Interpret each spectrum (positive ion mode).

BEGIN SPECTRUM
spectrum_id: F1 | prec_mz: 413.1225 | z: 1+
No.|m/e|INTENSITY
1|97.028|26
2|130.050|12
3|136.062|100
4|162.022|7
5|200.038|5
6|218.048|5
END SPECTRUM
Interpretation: Ion C15H21N6O6S+, likely [M+H]+ of C15H20N6O6S; structure open. Class: 5'-deoxyribonucleosides. Confidence 0.99. Observed at 0.6 min.
Candidates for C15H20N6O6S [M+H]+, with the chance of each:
CC(=O)NC(CSCC1OC(n2cnc3c(N)ncnc32)C(O)C1O)C(=O)O (in silico): 0.22
not listed: 0.78
Annotated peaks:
218.048: C8H12NO4S+
200.038: C8H10NO3S+
162.022: C5H8NO3S+
136.062: C5H6N5+
130.050: C5H8NO3+
97.028: C5H5O2+

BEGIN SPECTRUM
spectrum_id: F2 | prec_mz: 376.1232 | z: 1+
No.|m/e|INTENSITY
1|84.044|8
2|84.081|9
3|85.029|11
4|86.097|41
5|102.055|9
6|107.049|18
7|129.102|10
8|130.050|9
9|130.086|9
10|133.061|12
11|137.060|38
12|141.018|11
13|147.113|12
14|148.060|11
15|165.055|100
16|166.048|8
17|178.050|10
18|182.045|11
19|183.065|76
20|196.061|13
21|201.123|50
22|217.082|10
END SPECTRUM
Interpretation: Composition C15H22NO10+; not identified further. Class: Organooxygen compounds. Confidence 1.00. Observed at 0.8 min.
Annotated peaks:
196.061: C9H10NO4+
183.065: C9H11O4+
182.045: C8H8NO4+
178.050: C9H8NO3+
165.055: C9H9O3+
141.018: C6H5O4+
137.060: C8H9O2+
107.049: C7H7O+
85.029: C4H5O2+

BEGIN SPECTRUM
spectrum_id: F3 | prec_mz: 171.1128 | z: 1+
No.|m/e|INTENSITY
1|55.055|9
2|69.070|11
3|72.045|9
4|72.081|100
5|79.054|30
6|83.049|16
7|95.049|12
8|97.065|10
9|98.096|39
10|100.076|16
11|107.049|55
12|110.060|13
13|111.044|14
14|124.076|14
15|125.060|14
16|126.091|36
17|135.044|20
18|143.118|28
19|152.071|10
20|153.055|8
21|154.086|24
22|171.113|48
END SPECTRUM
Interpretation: Composition C8H15N2O2+; not identified further. Confidence 1.00. Observed at 0.8 min.
Annotated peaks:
171.113: C8H15N2O2+ (precursor)
154.086: C8H12NO2+
143.118: C7H15N2O+
126.091: C7H12NO+
125.060: C7H9O2+
124.076: C7H10NO+
111.044: C6H7O2+
110.060: C6H8NO+
107.049: C7H7O+
100.076: C5H10NO+
98.096: C6H12N+
97.065: C6H9O+
95.049: C6H7O+
83.049: C5H7O+
79.054: C6H7+
72.081: C4H10N+
72.045: C3H6NO+
69.070: C5H9+
55.055: C4H7+

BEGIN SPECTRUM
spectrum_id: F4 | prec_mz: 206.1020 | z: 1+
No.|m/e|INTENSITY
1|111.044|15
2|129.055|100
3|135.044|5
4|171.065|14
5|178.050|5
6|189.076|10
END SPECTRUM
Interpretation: Composition C8H16NO5+; not identified further. Confidence 1.00. Observed at 0.9 min.
Annotated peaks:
189.076: C8H13O5+
171.065: C8H11O4+
135.044: C8H7O2+
129.055: C6H9O3+
111.044: C6H7O2+

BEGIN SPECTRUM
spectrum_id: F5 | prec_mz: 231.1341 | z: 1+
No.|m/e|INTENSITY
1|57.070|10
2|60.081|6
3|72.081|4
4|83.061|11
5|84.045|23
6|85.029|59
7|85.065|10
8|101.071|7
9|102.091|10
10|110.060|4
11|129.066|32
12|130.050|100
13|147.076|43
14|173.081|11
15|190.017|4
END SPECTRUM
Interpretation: Ion C10H19N2O4+, likely [M+H]+ of C10H18N2O4; structure open. Class: Carboxylic acids and derivatives. Confidence 0.96. Observed at 0.9 min.
Candidates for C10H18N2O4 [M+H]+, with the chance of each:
valerylglutamine, CCCCC(=O)NC(CCC(N)=O)C(=O)O: 0.21
isovalerylglutamine, CC(C)CC(=O)NC(CCC(N)=O)C(=O)O: 0.06
not listed: 0.73
Annotated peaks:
173.081: C8H13O4+
147.076: C5H11N2O3+
130.050: C5H8NO3+
129.066: C5H9N2O2+
110.060: C6H8NO+
102.091: C5H12NO+
101.071: C4H9N2O+
85.065: C5H9O+
85.029: C4H5O2+
84.045: C4H6NO+
83.061: C4H7N2+
72.081: C4H10N+
60.081: C3H10N+
57.070: C4H9+

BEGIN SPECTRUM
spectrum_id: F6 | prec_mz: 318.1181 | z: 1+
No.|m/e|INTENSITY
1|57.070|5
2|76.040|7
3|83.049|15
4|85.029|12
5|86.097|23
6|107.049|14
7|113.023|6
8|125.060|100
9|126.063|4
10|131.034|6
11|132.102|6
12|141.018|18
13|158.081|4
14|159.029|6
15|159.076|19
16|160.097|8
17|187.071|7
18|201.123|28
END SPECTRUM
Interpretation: Composition C13H20NO8+; not identified further. Class: Organooxygen compounds. Confidence 1.00. Observed at 0.9 min.
Annotated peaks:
160.097: C7H14NO3+
159.029: C6H7O5+
158.081: C7H12NO3+
141.018: C6H5O4+
131.034: C5H7O4+
125.060: C7H9O2+
113.023: C5H5O3+
107.049: C7H7O+
85.029: C4H5O2+
83.049: C5H7O+
57.070: C4H9+

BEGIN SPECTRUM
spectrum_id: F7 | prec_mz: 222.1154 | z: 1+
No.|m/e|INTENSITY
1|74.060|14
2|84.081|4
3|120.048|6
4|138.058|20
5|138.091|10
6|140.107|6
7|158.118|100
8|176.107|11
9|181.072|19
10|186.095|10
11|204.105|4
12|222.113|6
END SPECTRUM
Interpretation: Ion formula probably C9H20NO3S+. Confidence 0.79. Observed at 1.0 min.
Annotated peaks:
204.105: C9H18NO2S+
186.095: C9H16NOS+
158.118: C8H16NO2+
140.107: C8H14NO+
138.091: C8H12NO+
138.058: C4H12NO2S+
120.048: C4H10NOS+
84.081: C5H10N+
74.060: C3H8NO+

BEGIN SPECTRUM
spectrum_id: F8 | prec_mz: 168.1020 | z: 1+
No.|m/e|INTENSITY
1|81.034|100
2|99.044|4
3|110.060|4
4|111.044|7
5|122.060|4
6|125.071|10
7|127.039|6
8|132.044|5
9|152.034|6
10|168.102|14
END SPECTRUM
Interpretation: Composition C9H14NO2+; not identified further. Confidence 0.98. Observed at 1.1 min.
Annotated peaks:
168.102: C9H14NO2+ (precursor)
122.060: C7H8NO+
111.044: C6H7O2+
110.060: C6H8NO+
99.044: C5H7O2+
81.034: C5H5O+

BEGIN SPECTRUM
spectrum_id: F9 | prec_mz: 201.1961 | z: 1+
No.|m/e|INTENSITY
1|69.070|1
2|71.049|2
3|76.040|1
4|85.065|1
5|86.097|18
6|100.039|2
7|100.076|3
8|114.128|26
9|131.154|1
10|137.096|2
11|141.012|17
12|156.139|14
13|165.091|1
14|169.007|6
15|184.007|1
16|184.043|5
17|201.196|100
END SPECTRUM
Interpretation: Ion C11H25N2O+, likely [M+H]+ of C11H24N2O; structure open. Confidence 0.98. Observed at 1.1 min.
Candidates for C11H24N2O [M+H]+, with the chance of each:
CCCC(=O)NCCCCCNCC (in silico): 0.17
N-[5-(ethylamino)pentyl]-2-methylpropanamide, CCNCCCCCNC(=O)C(C)C: 0.05
N-[5-(dimethylamino)pentyl]butanamide, CCCC(=O)NCCCCCN(C)C: 0.04
not listed: 0.74
Annotated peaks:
201.196: C11H25N2O+ (precursor)
156.139: C9H18NO+
131.154: C7H19N2+
114.128: C7H16N+
100.076: C5H10NO+
86.097: C5H12N+
85.065: C5H9O+
71.049: C4H7O+
69.070: C5H9+

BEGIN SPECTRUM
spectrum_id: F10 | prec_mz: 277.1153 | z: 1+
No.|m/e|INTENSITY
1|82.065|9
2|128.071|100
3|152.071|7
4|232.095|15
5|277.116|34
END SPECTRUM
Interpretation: Composition C12H18N2NaO4+; not identified further. Class: Carboxylic acids and derivatives. Another ion of the same compound would help confirm this. Confidence 0.93. Observed at 1.2 min.
Annotated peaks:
277.116: C12H18N2NaO4+ (precursor)
232.095: C11H15NNaO3+
152.071: C8H10NO2+
128.071: C6H10NO2+
82.065: C5H8N+

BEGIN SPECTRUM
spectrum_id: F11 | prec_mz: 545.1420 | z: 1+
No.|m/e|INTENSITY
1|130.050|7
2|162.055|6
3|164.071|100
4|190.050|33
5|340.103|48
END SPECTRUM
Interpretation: Unknown. Observed at 1.3 min.

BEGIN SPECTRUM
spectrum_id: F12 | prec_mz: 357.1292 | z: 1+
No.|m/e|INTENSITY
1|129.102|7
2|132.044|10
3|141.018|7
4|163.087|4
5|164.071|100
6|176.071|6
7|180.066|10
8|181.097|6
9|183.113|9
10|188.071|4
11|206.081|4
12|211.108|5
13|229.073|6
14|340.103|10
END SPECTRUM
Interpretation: Composition C15H21N2O8+; not identified further. Confidence 0.99. Observed at 1.3 min.
Annotated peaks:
340.103: C15H18NO8+
211.108: C10H15N2O3+
206.081: C11H12NO3+
188.071: C11H10NO2+
183.113: C9H15N2O2+
181.097: C9H13N2O2+
180.066: C9H10NO3+
176.071: C10H10NO2+
164.071: C9H10NO2+
163.087: C9H11N2O+
141.018: C6H5O4+
132.044: C8H6NO+
129.102: C6H13N2O+

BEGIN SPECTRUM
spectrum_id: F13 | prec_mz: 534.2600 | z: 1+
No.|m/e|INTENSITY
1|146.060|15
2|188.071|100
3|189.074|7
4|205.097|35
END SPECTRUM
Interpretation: Composition C25H36N5O8+; not identified further. Confidence 0.90. Observed at 1.4 min.
Annotated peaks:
205.097: C11H13N2O2+
188.071: C11H10NO2+
146.060: C9H8NO+

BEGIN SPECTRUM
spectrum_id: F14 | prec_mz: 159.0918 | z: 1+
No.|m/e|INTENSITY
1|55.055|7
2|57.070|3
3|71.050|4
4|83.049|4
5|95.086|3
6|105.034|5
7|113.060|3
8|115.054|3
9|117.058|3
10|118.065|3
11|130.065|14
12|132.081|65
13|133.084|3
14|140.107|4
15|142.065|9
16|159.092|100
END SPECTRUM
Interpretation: Composition C10H11N2+; not identified further. Confidence 1.00. Observed at 1.5 min.
Annotated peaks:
159.092: C10H11N2+ (precursor)
142.065: C10H8N+
132.081: C9H10N+
130.065: C9H8N+
118.065: C8H8N+
115.054: C9H7+
55.055: C4H7+

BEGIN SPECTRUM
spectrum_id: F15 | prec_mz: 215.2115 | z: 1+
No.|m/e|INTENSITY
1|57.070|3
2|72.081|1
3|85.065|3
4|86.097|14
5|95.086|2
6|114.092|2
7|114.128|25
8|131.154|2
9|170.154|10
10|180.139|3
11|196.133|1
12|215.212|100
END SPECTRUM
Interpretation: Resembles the [M+H]+ spectrum of a known compound (CCNCCCCCNC(C)=O, m/z 173.1648); the precursor differs by +C3H6. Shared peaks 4, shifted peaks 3. Likely C12H26N2O, observed as [M+H]+. Treat the relationship as a lead only. Observed at 1.6 min.
Annotated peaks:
215.212: C12H27N2O+ (precursor)
170.154: C10H20NO+
131.154: C7H19N2+
114.128: C7H16N+
114.092: C6H12NO+
86.097: C5H12N+

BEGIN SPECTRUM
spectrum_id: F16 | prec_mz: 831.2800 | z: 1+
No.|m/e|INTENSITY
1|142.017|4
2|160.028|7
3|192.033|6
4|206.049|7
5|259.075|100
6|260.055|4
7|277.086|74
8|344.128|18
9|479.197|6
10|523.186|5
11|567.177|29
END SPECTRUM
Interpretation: Unassigned. Observed at 1.6 min.

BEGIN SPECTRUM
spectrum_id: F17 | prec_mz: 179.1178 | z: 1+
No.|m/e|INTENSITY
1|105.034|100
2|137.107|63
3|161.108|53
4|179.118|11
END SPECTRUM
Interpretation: Composition C10H15N2O+; not identified further. Confidence 0.95. Observed at 1.7 min.
Annotated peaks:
179.118: C10H15N2O+ (precursor)
161.108: C10H13N2+
137.107: C8H13N2+
105.034: C7H5O+

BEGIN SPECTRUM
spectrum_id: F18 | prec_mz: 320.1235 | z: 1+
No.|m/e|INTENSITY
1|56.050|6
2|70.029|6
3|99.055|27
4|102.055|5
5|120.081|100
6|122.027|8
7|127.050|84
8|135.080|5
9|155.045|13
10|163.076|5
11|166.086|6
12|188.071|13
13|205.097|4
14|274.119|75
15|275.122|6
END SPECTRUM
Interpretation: Ion C15H18N3O5+, likely [M+H]+ of C15H17N3O5; structure open. Confidence 0.88. Observed at 1.8 min.
Annotated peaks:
274.119: C14H16N3O3+
205.097: C11H13N2O2+
188.071: C11H10NO2+
166.086: C9H12NO2+
163.076: C10H11O2+
155.045: C6H7N2O3+
135.080: C9H11O+
127.050: C5H7N2O2+
120.081: C8H10N+
102.055: C4H8NO2+
99.055: C4H7N2O+
70.029: C3H4NO+
56.050: C3H6N+

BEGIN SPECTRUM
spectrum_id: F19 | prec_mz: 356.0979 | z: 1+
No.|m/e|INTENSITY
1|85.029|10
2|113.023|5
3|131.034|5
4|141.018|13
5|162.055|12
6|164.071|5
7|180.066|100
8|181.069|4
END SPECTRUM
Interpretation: Composition C15H18NO9+; not identified further. Class: Organooxygen compounds. Confidence 1.00. Observed at 2.0 min.
Annotated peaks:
180.066: C9H10NO3+
164.071: C9H10NO2+
162.055: C9H8NO2+
141.018: C6H5O4+
131.034: C5H7O4+
113.023: C5H5O3+
85.029: C4H5O2+

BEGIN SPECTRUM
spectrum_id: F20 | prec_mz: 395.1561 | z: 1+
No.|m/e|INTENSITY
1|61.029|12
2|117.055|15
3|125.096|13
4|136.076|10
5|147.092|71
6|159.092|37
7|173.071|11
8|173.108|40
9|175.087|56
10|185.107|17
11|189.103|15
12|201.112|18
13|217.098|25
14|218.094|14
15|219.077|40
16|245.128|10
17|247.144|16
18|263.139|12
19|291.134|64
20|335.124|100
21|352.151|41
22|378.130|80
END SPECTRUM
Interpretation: Composition C17H23N4O7+; not identified further. Confidence 0.93. Observed at 2.3 min.
Annotated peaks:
378.130: C17H20N3O7+
352.151: C16H22N3O6+
335.124: C16H19N2O6+
291.134: C15H19N2O4+
263.139: C14H19N2O3+
247.144: C14H19N2O2+
245.128: C14H17N2O2+
219.077: C11H11N2O3+
218.094: C13H14O3+•
217.098: C12H13N2O2+
201.112: C10H17O4+
189.103: C11H13N2O+
185.107: C12H13N2+
175.087: C10H11N2O+
173.108: C11H13N2+
173.071: C10H9N2O+
159.092: C10H11N2+
147.092: C9H11N2+
136.076: C8H10NO+
125.096: C8H13O+
117.055: C5H9O3+
61.029: C2H5O2+

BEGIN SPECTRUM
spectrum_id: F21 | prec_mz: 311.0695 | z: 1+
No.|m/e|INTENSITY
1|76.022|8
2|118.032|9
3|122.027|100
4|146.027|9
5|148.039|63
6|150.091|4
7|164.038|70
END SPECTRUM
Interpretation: Ion C13H15N2O5S+, likely [M+H]+ of C13H14N2O5S; structure open. Class: Carboxylic acids and derivatives. Confidence 0.98. Observed at 2.4 min.
Annotated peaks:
164.038: C5H10NO3S+
150.091: C9H12NO+
148.039: C8H6NO2+
146.027: C5H8NO2S+
122.027: C3H8NO2S+
118.032: C4H8NOS+
76.022: C2H6NS+

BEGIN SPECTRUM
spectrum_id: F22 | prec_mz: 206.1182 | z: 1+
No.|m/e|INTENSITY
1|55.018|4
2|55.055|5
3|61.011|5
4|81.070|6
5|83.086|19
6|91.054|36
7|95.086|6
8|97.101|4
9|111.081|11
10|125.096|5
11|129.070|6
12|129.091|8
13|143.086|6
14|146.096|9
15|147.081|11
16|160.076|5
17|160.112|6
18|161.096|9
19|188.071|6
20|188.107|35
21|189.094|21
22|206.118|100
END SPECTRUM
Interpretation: Composition C12H16NO2+; not identified further. Confidence 0.97. Observed at 2.4 min.
Annotated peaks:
206.118: C12H16NO2+ (precursor)
188.107: C12H14NO+
161.096: C11H13O+
160.112: C11H14N+
160.076: C10H10NO+
147.081: C10H11O+
146.096: C10H12N+
143.086: C11H11+
129.091: C7H13O2+
129.070: C10H9+
125.096: C8H13O+
111.081: C7H11O+
97.101: C7H13+
95.086: C7H11+
91.054: C7H7+
83.086: C6H11+
81.070: C6H9+
55.055: C4H7+
55.018: C3H3O+

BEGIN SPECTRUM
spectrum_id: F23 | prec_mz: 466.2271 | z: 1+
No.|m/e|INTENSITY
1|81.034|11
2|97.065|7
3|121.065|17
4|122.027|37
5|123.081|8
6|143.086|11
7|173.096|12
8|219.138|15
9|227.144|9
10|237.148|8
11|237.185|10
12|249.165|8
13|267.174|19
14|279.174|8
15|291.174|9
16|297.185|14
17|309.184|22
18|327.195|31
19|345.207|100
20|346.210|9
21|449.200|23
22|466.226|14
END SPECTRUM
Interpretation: Ion C24H36NO6S+, likely [M+H]+ of C24H35NO6S; structure open. Class: Steroids and steroid derivatives. Confidence 0.93. Observed at 2.4 min.
Annotated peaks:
466.226: C24H36NO6S+ (precursor)
449.200: C24H33O6S+
345.207: C21H29O4+
327.195: C21H27O3+
309.184: C21H25O2+
297.185: C20H25O2+
291.174: C21H23O+
279.174: C20H23O+
267.174: C19H23O+
249.165: C19H21+
237.185: C15H25O2+
237.148: C14H21O3+
227.144: C16H19O+
219.138: C14H19O2+
173.096: C12H13O+
143.086: C11H11+
123.081: C8H11O+
122.027: C3H8NO2S+
121.065: C8H9O+
97.065: C6H9O+
81.034: C5H5O+

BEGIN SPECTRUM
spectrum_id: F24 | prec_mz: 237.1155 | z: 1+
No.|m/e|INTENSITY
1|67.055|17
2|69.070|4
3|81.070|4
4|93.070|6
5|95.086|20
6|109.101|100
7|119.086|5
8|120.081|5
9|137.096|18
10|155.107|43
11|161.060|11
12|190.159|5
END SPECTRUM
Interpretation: Ion C10H21O4S+, likely [M+H]+ of C10H20O4S; structure open. Confidence 0.92. Observed at 2.5 min.
Candidates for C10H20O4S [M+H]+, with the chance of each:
C[S+]([O-])CCCCCCC(O)CC(=O)O (in silico): 0.07
C[S+]([O-])CCCCCC(O)CCC(=O)O (in silico): 0.04
not listed: 0.89
Annotated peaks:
155.107: C9H15O2+
137.096: C9H13O+
119.086: C9H11+
109.101: C8H13+
95.086: C7H11+
93.070: C7H9+
81.070: C6H9+
69.070: C5H9+
67.055: C5H7+

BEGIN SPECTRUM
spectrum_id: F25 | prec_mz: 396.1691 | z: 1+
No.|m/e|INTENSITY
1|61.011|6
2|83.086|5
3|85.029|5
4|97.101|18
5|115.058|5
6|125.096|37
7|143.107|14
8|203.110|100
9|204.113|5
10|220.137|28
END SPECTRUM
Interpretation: Ion formula probably C16H30NO8S+. Confidence 0.78. Observed at 2.5 min.
Annotated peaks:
220.137: C10H22NO2S+
203.110: C10H19O2S+
143.107: C8H15O2+
125.096: C8H13O+
115.058: C6H11S+
97.101: C7H13+
85.029: C4H5O2+
83.086: C6H11+
61.011: C2H5S+

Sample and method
Organism: Homo sapiens
MS platform: Q Exactive
Extract: methanol
Method: C18 positive ESI, Q Exactive
Material: urine
Clinical group: healthy
Dataset: Amerindians UrbanizationGradient
Repository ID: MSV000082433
